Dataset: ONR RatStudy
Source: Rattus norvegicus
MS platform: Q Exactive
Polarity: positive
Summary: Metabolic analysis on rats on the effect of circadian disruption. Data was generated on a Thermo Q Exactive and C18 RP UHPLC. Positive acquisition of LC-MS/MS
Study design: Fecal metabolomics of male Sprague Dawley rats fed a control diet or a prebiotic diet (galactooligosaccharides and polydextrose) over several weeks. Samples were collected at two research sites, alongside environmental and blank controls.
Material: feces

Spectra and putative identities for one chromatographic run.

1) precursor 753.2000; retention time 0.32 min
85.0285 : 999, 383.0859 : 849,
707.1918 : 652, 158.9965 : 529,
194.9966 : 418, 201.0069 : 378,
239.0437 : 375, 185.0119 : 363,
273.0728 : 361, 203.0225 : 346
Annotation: Formula C24H40N4O21S ([M+H]+), rings plus double bonds: 7. No structure assigned.
Assigned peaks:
  85.0285: C4H5O2+
  707.1918: C23H39N4O19S+

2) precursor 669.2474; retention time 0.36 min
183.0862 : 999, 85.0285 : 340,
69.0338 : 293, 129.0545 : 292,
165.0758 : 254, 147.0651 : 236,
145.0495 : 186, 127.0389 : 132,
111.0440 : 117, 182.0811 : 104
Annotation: Precursor ion composition C23H46N2O18P+; no structure assigned.
Assigned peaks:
  69.0338: C4H5O+
  85.0285: C4H5O2+
  111.0440: C6H7O2+
  127.0389: C6H7O3+
  129.0545: C6H9O3+
  145.0495: C6H9O4+
  147.0651: C6H11O4+
  165.0758: C6H13O5+
  182.0811: C9H12NO3+
  183.0862: C6H15O6+

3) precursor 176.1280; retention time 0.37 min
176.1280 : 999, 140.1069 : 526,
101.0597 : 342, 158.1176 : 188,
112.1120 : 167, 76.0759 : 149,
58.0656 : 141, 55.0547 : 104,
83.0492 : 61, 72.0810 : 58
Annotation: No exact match. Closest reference: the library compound, CC(CO)NCCCC(=O)O ([M+H]+ 162.1125), shifted by +14.0157 (+CH2). 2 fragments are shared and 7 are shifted. So [M+H]+ of C8H17NO3. Treat the relationship as a lead only.
Assigned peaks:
  58.0656: C3H8N+
  72.0810: C4H10N+
  76.0759: C3H10NO+
  83.0492: C5H7O+
  101.0597: C5H9O2+
  112.1120: C7H14N+
  140.1069: C8H14NO+
  158.1176: C8H16NO2+
  176.1280: C8H18NO3+ precursor

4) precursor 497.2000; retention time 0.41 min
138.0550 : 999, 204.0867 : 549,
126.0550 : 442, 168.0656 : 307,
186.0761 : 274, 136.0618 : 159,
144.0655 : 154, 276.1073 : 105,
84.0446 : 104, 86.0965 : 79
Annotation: [M+H]+ of (NAG)(NAM)-None (C19H32N2O13); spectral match. CC(=O)NC1C(OC2C(CO)OC(O)C(NC(C)=O)C2OC(C)C(=O)O)OC(CO)C(O)C1O. Compound class: Organooxygen compounds.
Assigned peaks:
  84.0446: C4H6NO+
  126.0550: C6H8NO2+
  138.0550: C7H8NO2+
  144.0655: C6H10NO3+
  168.0656: C8H10NO3+
  186.0761: C8H12NO4+
  204.0867: C8H14NO5+ HexNAc oxonium
  276.1073: C11H18NO7+ from *C1C(CO)OC(O)C(NC(C)=O)C1OC(C)C(=O)O

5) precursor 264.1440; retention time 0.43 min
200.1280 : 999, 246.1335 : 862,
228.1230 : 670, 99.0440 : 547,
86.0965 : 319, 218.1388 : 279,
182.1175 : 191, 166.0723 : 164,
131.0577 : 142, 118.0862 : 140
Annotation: Likely formula C11H21NO6 ([M+H]+, ion C11H22NO6+). Class: Carboxylic acids and derivatives. (p = 0.97).
Assigned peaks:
  86.0965: C5H12N+
  99.0440: C5H7O2+
  118.0862: C5H12NO2+
  182.1175: C10H16NO2+
  200.1280: C10H18NO3+
  218.1388: C10H20NO4+
  228.1230: C11H18NO4+
  246.1335: C11H20NO5+
Chance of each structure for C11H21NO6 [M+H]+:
  CC(C)CC(NCC(=O)C(O)C(O)CO)C(=O)O, p=0.19
  CC(C)CC(NCC1(O)OCC(O)C1O)C(=O)O (in silico), p=0.06
  not listed, p=0.75

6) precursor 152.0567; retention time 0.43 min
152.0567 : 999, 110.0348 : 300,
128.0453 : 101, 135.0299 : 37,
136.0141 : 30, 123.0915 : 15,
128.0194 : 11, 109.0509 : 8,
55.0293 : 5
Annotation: The ion is C5H6N5O+. Class: Imidazopyrimidines. (p = 1.00).
Assigned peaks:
  110.0348: C4H4N3O+
  135.0299: C5H3N4O+
  152.0567: C5H6N5O+ precursor

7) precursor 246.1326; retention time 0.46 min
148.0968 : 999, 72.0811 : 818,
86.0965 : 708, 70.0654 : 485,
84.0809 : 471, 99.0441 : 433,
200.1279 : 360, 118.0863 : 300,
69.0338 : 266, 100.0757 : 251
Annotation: Tentative composition C11H20NO5+. Class: Carboxylic acids and derivatives. (p = 0.80).
Assigned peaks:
  69.0338: C4H5O+
  70.0654: C4H8N+
  72.0811: C4H10N+
  84.0809: C5H10N+
  86.0965: C5H12N+
  99.0441: C5H7O2+
  100.0757: C5H10NO+
  118.0863: C5H12NO2+
  148.0968: C6H14NO3+
  200.1279: C10H18NO3+

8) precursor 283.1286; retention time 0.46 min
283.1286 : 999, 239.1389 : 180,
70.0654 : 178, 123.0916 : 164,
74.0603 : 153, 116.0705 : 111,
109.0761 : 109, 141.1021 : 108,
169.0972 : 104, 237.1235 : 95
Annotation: Likely formula C13H18N2O5 ([M+H]+, ion C13H19N2O5+). Class: Carboxylic acids and derivatives. (p = 0.82).
Assigned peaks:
  70.0654: C4H8N+
  74.0603: C3H8NO+
  109.0761: C6H9N2+
  116.0705: C5H10NO2+
  123.0916: C7H11N2+
  141.1021: C7H13N2O+
  169.0972: C8H13N2O2+
  237.1235: C12H17N2O3+
  239.1389: C12H19N2O3+
  283.1286: C13H19N2O5+ precursor
Chance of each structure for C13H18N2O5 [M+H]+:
  Thr-Tyr, CC(O)C(N)C(=O)NC(Cc1ccc(O)cc1)C(=O)O, p=0.28
  not listed, p=0.72

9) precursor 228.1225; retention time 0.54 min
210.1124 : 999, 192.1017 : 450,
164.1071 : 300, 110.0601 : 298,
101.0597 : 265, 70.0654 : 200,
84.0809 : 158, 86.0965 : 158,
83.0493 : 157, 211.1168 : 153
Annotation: The ion is C11H18NO4+. (p = 1.00).
Assigned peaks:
  70.0654: C4H8N+
  83.0493: C5H7O+
  84.0809: C5H10N+
  86.0965: C5H12N+
  101.0597: C5H9O2+
  110.0601: C6H8NO+
  164.1071: C10H14NO+
  192.1017: C11H14NO2+
  210.1124: C11H16NO3+

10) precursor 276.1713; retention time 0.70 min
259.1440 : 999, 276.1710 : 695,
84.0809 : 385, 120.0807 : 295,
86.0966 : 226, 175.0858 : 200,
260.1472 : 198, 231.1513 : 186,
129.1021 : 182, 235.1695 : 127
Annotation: The ion is C15H22N3O2+. Class: Carboxylic acids and derivatives. (p = 1.00).
Assigned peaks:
  84.0809: C5H10N+
  86.0966: C5H12N+
  120.0807: C8H10N+
  129.1021: C6H13N2O+
  175.0858: C10H11N2O+
  259.1440: C15H19N2O2+
  276.1710: C15H22N3O2+ precursor
Chance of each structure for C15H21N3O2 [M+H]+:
  3-(4-aminobutyl)-6-benzylpiperazine-2,5-dione, NCCCCC1NC(=O)C(Cc2ccccc2)NC1=O, p=0.41
  not listed, p=0.59

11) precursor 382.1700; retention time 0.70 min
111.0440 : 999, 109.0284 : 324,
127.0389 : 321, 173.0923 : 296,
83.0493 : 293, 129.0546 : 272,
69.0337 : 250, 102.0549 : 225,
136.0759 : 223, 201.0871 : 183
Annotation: The ion is C15H28NO10+. (p = 0.93).
Assigned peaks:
  69.0337: C4H5O+
  83.0493: C5H7O+
  109.0284: C6H5O2+
  111.0440: C6H7O2+
  127.0389: C6H7O3+
  129.0546: C6H9O3+

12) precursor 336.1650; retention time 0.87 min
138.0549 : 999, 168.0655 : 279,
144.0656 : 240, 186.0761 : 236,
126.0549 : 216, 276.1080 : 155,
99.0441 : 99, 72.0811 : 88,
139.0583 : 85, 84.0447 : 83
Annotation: Likely formula C14H25NO8 ([M+H]+, ion C14H26NO8+). Class: Organooxygen compounds. (p = 0.94).
Assigned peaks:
  72.0811: C4H10N+
  84.0447: C4H6NO+
  99.0441: C5H7O2+
  126.0549: C6H8NO2+
  138.0549: C7H8NO2+
  144.0656: C6H10NO3+
  168.0655: C8H10NO3+
  186.0761: C8H12NO4+
  276.1080: C11H18NO7+

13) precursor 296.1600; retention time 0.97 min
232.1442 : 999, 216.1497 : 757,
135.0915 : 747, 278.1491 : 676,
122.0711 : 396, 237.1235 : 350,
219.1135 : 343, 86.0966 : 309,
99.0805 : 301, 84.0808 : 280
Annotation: Tentative composition C14H22N3O4+. (p = 0.82).
Assigned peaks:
  84.0808: C5H10N+
  86.0966: C5H12N+
  99.0805: C6H11O+
  122.0711: C6H8N3+
  135.0915: C8H11N2+
  216.1497: C13H18N3+
  219.1135: C12H15N2O2+
  232.1442: C13H18N3O+
  237.1235: C12H17N2O3+
  278.1491: C14H20N3O3+

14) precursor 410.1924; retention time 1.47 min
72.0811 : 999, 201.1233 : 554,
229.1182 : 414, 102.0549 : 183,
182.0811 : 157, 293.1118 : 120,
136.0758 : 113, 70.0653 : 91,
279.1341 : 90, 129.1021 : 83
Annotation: Likely formula C19H27N3O7 ([M+H]+, ion C19H28N3O7+). (p = 0.99).
Assigned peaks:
  70.0653: C4H8N+
  72.0811: C4H10N+
  102.0549: C4H8NO2+
  129.1021: C6H13N2O+
  136.0758: C8H10NO+
  182.0811: C9H12NO3+
  201.1233: C9H17N2O3+
  229.1182: C10H17N2O4+
  279.1341: C14H19N2O4+
  293.1118: C14H17N2O5+
Chance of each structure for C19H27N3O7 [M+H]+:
  Val-Glu-Tyr, CC(C)C(N)C(=O)NC(CCC(=O)O)C(=O)NC(Cc1ccc(O)cc1)C(=O)O, p=0.44
  Glu-Val-Tyr, CC(C)C(NC(=O)C(N)CCC(=O)O)C(=O)NC(Cc1ccc(O)cc1)C(=O)O, p=0.05
  not listed, p=0.51

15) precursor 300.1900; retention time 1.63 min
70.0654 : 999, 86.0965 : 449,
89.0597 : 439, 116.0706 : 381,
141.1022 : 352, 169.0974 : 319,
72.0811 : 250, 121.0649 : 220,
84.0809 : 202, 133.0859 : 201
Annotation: Likely formula C14H25N3O4 ([M+H]+, ion C14H26N3O4+). Class: Carboxylic acids and derivatives. (p = 0.96).
Assigned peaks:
  70.0654: C4H8N+
  72.0811: C4H10N+
  84.0809: C5H10N+
  86.0965: C5H12N+
  116.0706: C5H10NO2+
  121.0649: C8H9O+
  141.1022: C7H13N2O+
  169.0974: C8H13N2O2+
Chance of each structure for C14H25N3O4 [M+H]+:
  Ala-Ile-Pro, CCC(C)C(NC(=O)C(C)N)C(=O)N1CCCC1C(=O)O, p=0.20
  Ala-Leu-Pro, CC(C)CC(NC(=O)C(C)N)C(=O)N1CCCC1C(=O)O, p=0.07
  not listed, p=0.73

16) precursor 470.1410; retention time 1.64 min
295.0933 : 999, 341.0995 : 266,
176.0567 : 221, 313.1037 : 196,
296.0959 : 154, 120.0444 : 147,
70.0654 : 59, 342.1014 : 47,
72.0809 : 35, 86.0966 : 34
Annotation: Likely formula C20H19N7O7 ([M+H]+, ion C20H20N7O7+). (p = 0.99).
Assigned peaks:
  70.0654: C4H8N+
  120.0444: C7H6NO+
  176.0567: C7H6N5O+
  341.0995: C15H13N6O4+
Chance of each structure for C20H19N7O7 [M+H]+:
  N=c1nc(O)c2nc(CN(C=O)c3ccc(C(=O)NC(CCC(=O)O)C(=O)O)cc3)cnc2[nH]1, p=0.45
  not listed, p=0.55

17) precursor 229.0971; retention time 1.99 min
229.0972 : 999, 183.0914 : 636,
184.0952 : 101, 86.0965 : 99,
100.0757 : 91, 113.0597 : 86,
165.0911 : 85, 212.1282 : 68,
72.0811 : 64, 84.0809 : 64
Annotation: Tentative composition C13H13N2O2+. (p = 0.88).
Assigned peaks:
  113.0597: C6H9O2+
  183.0914: C12H11N2+
  229.0972: C13H13N2O2+ precursor

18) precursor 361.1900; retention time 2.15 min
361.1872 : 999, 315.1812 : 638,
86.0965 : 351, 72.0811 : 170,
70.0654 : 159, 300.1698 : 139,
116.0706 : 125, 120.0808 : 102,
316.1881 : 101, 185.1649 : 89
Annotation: The ion is C18H25N4O4+. (p = 0.92).
Assigned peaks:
  70.0654: C4H8N+
  72.0811: C4H10N+
  86.0965: C5H12N+
  116.0706: C5H10NO2+
  120.0808: C8H10N+
  185.1649: C10H21N2O+
  300.1698: C17H22N3O2+
  315.1812: C17H23N4O2+
  316.1881: C17H24N4O2+•
  361.1872: C18H25N4O4+ precursor

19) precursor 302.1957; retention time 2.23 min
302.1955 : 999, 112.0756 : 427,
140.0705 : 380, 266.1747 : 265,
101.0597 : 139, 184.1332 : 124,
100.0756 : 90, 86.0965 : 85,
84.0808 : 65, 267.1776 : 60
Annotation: Likely formula C15H27NO5 ([M+H]+, ion C15H28NO5+). (p = 0.90).
Assigned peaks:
  84.0808: C5H10N+
  86.0965: C5H12N+
  100.0756: C5H10NO+
  101.0597: C5H9O2+
  112.0756: C6H10NO+
  140.0705: C7H10NO2+
  184.1332: C10H18NO2+
  266.1747: C15H24NO3+
  302.1955: C15H28NO5+ precursor

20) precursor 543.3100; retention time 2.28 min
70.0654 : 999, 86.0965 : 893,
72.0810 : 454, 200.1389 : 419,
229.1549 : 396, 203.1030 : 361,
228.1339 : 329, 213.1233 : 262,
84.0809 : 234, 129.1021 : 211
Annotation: Likely formula C24H42N6O8 ([M+H]+, ion C24H43N6O8+). (p = 0.94).
Assigned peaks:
  70.0654: C4H8N+
  72.0810: C4H10N+
  84.0809: C5H10N+
  86.0965: C5H12N+
  129.1021: C6H13N2O+
  200.1389: C9H18N3O2+
  213.1233: C10H17N2O3+
  228.1339: C10H18N3O3+
  229.1549: C11H21N2O3+

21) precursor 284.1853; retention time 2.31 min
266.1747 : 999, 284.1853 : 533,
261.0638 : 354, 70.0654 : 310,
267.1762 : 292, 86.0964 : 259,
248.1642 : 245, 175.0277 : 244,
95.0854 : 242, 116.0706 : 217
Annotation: The ion is C15H26NO4+. (p = 1.00).
Assigned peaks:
  70.0654: C4H8N+
  86.0964: C5H12N+
  95.0854: C7H11+
  116.0706: C5H10NO2+
  248.1642: C15H22NO2+
  266.1747: C15H24NO3+
  284.1853: C15H26NO4+ precursor

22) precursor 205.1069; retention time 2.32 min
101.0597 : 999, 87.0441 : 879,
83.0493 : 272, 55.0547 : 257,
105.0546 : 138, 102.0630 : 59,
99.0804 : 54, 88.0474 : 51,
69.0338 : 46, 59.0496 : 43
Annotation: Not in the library, but it fragments like 3-hydroxybutyroyl 5-aminovaleric acid (CC(O)CC(=O)NCCCCC(=O)O) offset by +0.9840 = +O -HN. 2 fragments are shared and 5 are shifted. Ion C9H17O5+, neutral C9H16O5. The link is tentative.
Assigned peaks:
  55.0547: C4H7+
  69.0338: C4H5O+
  83.0493: C5H7O+
  87.0441: C4H7O2+
  101.0597: C5H9O2+
  105.0546: C4H9O3+

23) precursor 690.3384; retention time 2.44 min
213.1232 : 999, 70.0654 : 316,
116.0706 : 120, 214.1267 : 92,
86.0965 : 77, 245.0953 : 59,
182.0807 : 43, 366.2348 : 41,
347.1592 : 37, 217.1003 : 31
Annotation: The ion is C30H52N5O11S+. (p = 0.91).
Assigned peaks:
  70.0654: C4H8N+
  86.0965: C5H12N+
  116.0706: C5H10NO2+
  182.0807: C9H12NO3+
  213.1232: C10H17N2O3+
  366.2348: C14H32N5O6+

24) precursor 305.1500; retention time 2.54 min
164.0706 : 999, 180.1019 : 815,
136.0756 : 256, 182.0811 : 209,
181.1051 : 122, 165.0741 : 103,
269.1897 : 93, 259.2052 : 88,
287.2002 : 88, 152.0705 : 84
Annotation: The ion is C16H21N2O4+. (p = 0.99).
Assigned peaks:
  136.0756: C8H10NO+
  152.0705: C8H10NO2+
  164.0706: C9H10NO2+
  180.1019: C10H14NO2+
  182.0811: C9H12NO3+

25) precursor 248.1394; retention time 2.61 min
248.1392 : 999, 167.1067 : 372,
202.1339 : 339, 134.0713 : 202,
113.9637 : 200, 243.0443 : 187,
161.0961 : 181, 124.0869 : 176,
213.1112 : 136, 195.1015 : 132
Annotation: Likely formula C13H17N3O2 ([M+H]+, ion C13H18N3O2+). Class: Carboxylic acids and derivatives. (p = 0.94).
Assigned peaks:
  124.0869: C6H10N3+
  134.0713: C7H8N3+
  161.0961: C11H13O+
  167.1067: C10H15O2+
  202.1339: C12H16N3+
  248.1392: C13H18N3O2+ precursor
Chance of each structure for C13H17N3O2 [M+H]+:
  2-(1H-benzimidazol-2-ylamino)-3-methylpentanoic acid, CCC(C)C(Nc1nc2ccccc2[nH]1)C(=O)O, p=0.15
  2-(1H-benzimidazol-2-ylamino)-4-methylpentanoic acid, CC(C)CC(Nc1nc2ccccc2[nH]1)C(=O)O, p=0.09
  not listed, p=0.76

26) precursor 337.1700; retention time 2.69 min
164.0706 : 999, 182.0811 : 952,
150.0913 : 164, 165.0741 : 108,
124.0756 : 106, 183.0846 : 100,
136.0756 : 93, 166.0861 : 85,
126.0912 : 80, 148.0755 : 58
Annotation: Unassigned.

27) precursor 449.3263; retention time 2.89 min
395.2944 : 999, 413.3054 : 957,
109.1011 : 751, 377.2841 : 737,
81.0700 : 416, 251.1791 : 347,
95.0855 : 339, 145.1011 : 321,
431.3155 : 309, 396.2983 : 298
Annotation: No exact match. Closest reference: Latimerol, CC(CCCC(CO)CO)C1CCC2C3C(O)CC4CC(O)CCC4(C)C3CC(O)C12C ([M+H]+ 453.3575), shifted by -4.0313 (-H4). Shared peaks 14, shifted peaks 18. So [M+H]+ of C27H44O5. Treat the relationship as a lead only.
Assigned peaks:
  95.0855: C7H11+
  109.1011: C8H13+
  145.1011: C11H13+
  377.2841: C27H37O+
  395.2944: C27H39O2+
  413.3054: C27H41O3+

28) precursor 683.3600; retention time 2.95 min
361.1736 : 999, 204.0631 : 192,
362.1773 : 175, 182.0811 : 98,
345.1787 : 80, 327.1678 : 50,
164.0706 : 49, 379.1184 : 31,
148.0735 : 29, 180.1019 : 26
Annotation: No annotation.

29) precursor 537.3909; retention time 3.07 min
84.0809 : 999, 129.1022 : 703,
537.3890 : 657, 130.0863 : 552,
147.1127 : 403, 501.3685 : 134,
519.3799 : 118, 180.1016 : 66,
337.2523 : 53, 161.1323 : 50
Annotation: Likely formula C30H52N2O6 ([M+H]+, ion C30H53N2O6+). Class: Steroids and steroid derivatives. (p = 0.98).
Assigned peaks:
  84.0809: C5H10N+
  129.1022: C6H13N2O+
  130.0863: C6H12NO2+
  147.1127: C6H15N2O2+
  161.1323: C12H17+
  180.1016: C10H14NO2+
  501.3685: C30H49N2O4+
  519.3799: C30H51N2O5+
  537.3890: C30H53N2O6+ precursor
Chance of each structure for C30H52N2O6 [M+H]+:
  Lys-bMCA, CC(CCC(=O)NC(CCCCN)C(=O)O)C1CCC2C3C(O)C(O)C4CC(O)CCC4(C)C3CCC12C (in silico), p=0.07
  Lys-CA, CC(CCC(=O)NC(CCCCN)C(=O)O)C1CCC2C3C(O)CC4CC(O)CCC4(C)C3CC(O)C12C, p=0.05
  not listed, p=0.88

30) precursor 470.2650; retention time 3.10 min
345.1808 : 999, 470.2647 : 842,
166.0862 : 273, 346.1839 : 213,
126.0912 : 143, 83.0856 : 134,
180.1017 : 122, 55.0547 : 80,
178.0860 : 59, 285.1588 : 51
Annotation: The ion is C26H36N3O5+. Possibly formed in the source. (p = 0.90).
Assigned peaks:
  55.0547: C4H7+
  83.0856: C6H11+
  126.0912: C7H12NO+
  166.0862: C9H12NO2+
  178.0860: C10H12NO2+
  180.1017: C10H14NO2+
  285.1588: C17H21N2O2+
  345.1808: C19H25N2O4+
  470.2647: C26H36N3O5+ precursor
